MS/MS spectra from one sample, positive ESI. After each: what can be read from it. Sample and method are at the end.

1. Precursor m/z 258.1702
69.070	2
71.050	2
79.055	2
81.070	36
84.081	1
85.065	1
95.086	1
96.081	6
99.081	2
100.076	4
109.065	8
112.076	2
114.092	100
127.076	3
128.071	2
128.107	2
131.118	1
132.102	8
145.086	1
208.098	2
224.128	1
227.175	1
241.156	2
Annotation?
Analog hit: a known compound | CCCCCCC(=O)NCCCCCC(=O)O | [M+H]+ | delta +13.9793 | +O -H2. (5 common, 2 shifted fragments) So [M+H]+ of C13H23NO4. The link is tentative. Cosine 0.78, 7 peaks. tR 214 s.

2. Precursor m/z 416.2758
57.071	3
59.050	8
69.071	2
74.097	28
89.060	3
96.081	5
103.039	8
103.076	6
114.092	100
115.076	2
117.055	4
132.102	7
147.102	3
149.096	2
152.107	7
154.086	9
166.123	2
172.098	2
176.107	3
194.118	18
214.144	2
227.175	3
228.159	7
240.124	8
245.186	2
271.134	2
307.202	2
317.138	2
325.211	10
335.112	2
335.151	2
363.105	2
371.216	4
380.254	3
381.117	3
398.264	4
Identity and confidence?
Formula only (level 4): C20H37N3O6, [M+H]+. tR 215 s.

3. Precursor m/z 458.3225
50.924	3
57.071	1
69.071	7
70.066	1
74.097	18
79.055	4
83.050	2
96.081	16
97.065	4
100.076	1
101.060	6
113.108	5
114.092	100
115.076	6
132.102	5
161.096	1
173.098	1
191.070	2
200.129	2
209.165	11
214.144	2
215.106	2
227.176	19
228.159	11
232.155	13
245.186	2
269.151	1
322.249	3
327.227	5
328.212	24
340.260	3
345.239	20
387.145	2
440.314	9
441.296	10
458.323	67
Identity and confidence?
C23H44N3O6+; most likely C23H43N3O6 as [M+H]+. No structure assigned. (p = 0.95). tR 222 s.

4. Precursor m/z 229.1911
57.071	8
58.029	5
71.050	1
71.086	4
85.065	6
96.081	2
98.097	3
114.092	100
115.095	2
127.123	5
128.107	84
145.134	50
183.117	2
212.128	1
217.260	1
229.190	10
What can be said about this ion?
C12H25N2O2+; most likely C12H24N2O2 as [M+H]+. No structure assigned. (p = 0.99). tR 224 s.

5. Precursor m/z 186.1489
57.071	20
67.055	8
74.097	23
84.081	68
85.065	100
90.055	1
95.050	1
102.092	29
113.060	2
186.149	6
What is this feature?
Ion formula C10H20NO2+; adduct and structure open. (p = 1.00). tR 225 s.

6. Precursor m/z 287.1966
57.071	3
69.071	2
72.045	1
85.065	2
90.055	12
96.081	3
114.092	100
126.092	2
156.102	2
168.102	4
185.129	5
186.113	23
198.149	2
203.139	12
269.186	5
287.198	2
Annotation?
Level 3: related to the [M+H]+ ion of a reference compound, CCCCC(=O)NCCCCCC(=O)O, with +C3H5NO (+71.0371 Da). (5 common, 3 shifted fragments) Ion C14H27N2O4+, neutral C14H26N2O4. The link is tentative. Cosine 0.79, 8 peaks. tR 226 s.

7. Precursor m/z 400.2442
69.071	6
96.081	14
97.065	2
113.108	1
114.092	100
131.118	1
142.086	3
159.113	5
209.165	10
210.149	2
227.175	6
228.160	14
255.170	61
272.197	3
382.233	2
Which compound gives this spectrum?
Ion formula C19H34N3O6+; adduct and structure open. Another ion of the same compound would help confirm this. (p = 0.90). tR 228 s.

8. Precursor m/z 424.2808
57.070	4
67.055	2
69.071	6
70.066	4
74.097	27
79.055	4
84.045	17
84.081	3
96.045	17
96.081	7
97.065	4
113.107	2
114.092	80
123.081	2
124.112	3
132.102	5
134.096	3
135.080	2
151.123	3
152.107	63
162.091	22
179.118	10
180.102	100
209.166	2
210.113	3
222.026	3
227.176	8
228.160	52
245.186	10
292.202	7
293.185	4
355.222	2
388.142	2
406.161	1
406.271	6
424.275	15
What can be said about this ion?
Ion formula C22H38N3O5+; adduct and structure open. (p = 0.96). tR 230 s.

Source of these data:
Source given for the study: environmental samples
Acquired on: Q Exactive
Preparation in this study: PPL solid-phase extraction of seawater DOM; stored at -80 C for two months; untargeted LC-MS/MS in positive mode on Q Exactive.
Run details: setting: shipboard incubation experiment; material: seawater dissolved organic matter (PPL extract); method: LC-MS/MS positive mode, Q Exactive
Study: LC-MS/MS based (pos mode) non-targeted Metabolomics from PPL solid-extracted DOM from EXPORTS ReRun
Tags: dom, EXPORTS, Marine Metabolomics
